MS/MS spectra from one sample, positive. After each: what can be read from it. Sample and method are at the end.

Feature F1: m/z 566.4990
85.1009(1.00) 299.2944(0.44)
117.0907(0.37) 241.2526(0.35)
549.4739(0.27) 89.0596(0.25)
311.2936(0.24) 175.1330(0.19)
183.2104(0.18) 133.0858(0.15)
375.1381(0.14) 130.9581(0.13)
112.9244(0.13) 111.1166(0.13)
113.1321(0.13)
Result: Ion C31H68NO7+, likely [M+NH4]+ of C31H64O7; structure open. Confidence 0.93. tR 4.3 min. CE 35.
Peaks:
85.1009: C6H13+
111.1166: C8H15+
113.1321: C8H17+
117.0907: C6H13O2+
175.1330: C9H19O3+
183.2104: C13H27+
241.2526: C16H33O+
299.2944: C19H39O2+
311.2936: C20H39O2+
Candidates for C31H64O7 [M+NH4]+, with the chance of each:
CCCCCCCCCCCCCOCC(C)OCC(C)OCC(C)OCC(C)OCC(C)OCC(C)O (in silico): 0.18
none of these: 0.82

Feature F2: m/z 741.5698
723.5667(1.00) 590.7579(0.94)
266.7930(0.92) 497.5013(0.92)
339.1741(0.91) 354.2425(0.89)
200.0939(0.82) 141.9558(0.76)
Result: Unknown. tR 4.2 min. CE 35.

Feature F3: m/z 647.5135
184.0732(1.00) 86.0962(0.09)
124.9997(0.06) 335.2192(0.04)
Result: Ion C35H72N2O6P+, likely [M+H]+ of C35H71N2O6P; structure open. Confidence 0.96. tR 4.1 min. CE 35.
Peaks:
86.0962: C5H12N+
124.9997: C2H6O4P+
184.0732: C5H15NO4P+

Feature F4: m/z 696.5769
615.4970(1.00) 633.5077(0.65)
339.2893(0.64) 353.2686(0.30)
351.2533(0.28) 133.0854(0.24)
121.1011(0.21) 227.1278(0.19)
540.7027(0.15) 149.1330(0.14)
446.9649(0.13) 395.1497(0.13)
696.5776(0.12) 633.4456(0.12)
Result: Ion C41H78NO7+, likely [M+NH4]+ of C41H74O7; structure open. Confidence 0.79. tR 4.1 min. CE 35.
Peaks:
121.1011: C9H13+
149.1330: C11H17+
227.1278: C12H19O4+
339.2893: C21H39O3+
351.2533: C21H35O4+
353.2686: C21H37O4+
615.4970: C39H67O5+ loss of C2H11NO2
633.5077: C39H69O6+ loss of C2H9NO
696.5776: C41H78NO7+ (precursor)

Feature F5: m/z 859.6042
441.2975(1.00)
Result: Ion formula C52H84NaO8+; adduct and structure open. Confidence 0.97. tR 4.2 min. CE 35.

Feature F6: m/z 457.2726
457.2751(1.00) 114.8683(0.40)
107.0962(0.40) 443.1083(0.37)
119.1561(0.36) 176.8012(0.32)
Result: Not annotated. tR 4.2 min. CE 35.

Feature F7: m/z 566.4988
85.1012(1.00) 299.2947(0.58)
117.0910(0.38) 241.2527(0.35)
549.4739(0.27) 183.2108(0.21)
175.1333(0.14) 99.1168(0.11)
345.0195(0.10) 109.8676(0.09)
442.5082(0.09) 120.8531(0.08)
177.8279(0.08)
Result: Ion C31H68NO7+, likely [M+NH4]+ of C31H64O7; structure open. Class: Organooxygen compounds. Confidence 0.94. tR 4.2 min. CE 35.
Peaks:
85.1012: C6H13+
99.1168: C7H15+
117.0910: C6H13O2+
175.1333: C9H19O3+
183.2108: C13H27+
241.2527: C16H33O+
299.2947: C19H39O2+
Candidates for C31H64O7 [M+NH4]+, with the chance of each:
CCCCCCCCCCCCCOCC(C)OCC(C)OCC(C)OCC(C)OCC(C)OCC(C)O (in silico): 0.18
none of these: 0.82

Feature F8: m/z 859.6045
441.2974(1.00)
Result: Ion formula C52H84NaO8+; adduct and structure open. Confidence 0.97. tR 4.3 min. CE 35.

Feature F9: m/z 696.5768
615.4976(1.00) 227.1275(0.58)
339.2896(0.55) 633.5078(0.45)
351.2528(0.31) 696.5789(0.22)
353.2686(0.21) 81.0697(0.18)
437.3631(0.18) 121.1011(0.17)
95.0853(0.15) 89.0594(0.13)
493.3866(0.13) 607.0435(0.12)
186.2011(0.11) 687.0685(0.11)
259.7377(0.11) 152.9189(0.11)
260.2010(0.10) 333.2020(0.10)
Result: Ion C41H78NO7+, likely [M+NH4]+ of C41H74O7; structure open. Confidence 0.79. tR 4.0 min. CE 35.
Peaks:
81.0697: C6H9+
95.0853: C7H11+
121.1011: C9H13+
227.1275: C12H19O4+
260.2010: C17H26NO+
339.2896: C21H39O3+
351.2528: C21H35O4+
353.2686: C21H37O4+
437.3631: C27H49O4+
493.3866: C30H53O5+
615.4976: C39H67O5+ loss of C2H11NO2
633.5078: C39H69O6+ loss of C2H9NO
696.5789: C41H78NO7+ (precursor)

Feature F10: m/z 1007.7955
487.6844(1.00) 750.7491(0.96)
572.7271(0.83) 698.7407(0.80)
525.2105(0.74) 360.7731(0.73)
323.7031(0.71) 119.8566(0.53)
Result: No annotation. tR 4.1 min. CE 35.

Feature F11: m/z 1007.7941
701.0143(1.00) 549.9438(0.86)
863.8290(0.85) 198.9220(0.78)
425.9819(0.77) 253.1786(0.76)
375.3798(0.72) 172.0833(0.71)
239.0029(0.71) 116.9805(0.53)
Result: Not annotated. tR 4.2 min. CE 35.

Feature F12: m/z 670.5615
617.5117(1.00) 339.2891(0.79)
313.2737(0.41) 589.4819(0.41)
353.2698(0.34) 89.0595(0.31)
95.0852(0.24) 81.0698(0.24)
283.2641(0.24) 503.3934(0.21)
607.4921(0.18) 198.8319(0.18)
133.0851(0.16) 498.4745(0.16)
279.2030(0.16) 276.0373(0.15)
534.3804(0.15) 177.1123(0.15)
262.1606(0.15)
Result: Ion formula C39H76NO7+; adduct and structure open. Confidence 0.98. tR 4.2 min. CE 35.
Peaks:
81.0698: C6H9+
95.0852: C7H11+
313.2737: C19H37O3+
339.2891: C21H39O3+
353.2698: C24H35NO+•
503.3934: C28H55O7+
589.4819: C37H65O5+ loss of C2H11NO2
607.4921: C37H67O6+ loss of C2H9NO
617.5117: C39H69O5+ loss of 2 H2O + NH3

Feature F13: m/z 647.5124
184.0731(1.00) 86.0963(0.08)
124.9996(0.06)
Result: sphingomyelin; SM 30:1;O2; C35H71N2O6P; [M+H]+. tR 4.2 min. CE 35.
Peaks:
86.0963: C5H12N+
124.9996: C2H6O4P+
184.0731: C5H15NO4P+

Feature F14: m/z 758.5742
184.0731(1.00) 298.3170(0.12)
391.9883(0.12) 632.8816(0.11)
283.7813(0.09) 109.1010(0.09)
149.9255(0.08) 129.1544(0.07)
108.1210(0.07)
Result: Not annotated. tR 4.1 min. CE 35.

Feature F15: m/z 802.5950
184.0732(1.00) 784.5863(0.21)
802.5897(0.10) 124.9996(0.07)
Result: Lipid PC 36:2;O (C44H84NO9P, [M+H]+); chains and positions are not fixed. Confidence 0.91. tR 4.2 min. CE 35.
Peaks:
124.9996: C2H6O4P+
184.0732: C5H15NO4P+
784.5863: C44H83NO8P+ loss of H2O
802.5897: C44H85NO9P+ (precursor)

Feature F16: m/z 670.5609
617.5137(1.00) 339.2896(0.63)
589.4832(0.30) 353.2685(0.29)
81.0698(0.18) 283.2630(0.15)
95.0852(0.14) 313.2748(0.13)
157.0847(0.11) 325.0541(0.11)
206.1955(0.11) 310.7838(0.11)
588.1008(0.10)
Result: Tentative composition C39H76NO7+. Confidence 0.56. tR 4.1 min. CE 35.
Peaks:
81.0698: C6H9+
95.0852: C7H11+
157.0847: C8H13O3+
283.2630: C18H35O2+
313.2748: C22H35N+•
339.2896: C21H39O3+
353.2685: C21H37O4+
589.4832: C37H65O5+ loss of C2H11NO2
617.5137: C39H69O5+ loss of 2 H2O + NH3

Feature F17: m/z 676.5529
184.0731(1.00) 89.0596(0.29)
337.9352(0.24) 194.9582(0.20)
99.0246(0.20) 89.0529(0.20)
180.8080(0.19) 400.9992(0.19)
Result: Unassigned. tR 4.3 min. CE 35.

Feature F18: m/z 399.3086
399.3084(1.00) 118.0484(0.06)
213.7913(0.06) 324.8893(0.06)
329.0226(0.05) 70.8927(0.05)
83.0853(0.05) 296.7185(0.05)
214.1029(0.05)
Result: Unknown. tR 4.2 min. CE 35.

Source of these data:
Sample origin: Homo sapiens
Mass spectrometer: Obitrap ID-X Tribrid
Decomposition stage: Fresh
Time: 2-10 days (fresh, pre-placement)
Clinical group: deceased body donor
Method: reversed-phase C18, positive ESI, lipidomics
Material: tibial bone
Data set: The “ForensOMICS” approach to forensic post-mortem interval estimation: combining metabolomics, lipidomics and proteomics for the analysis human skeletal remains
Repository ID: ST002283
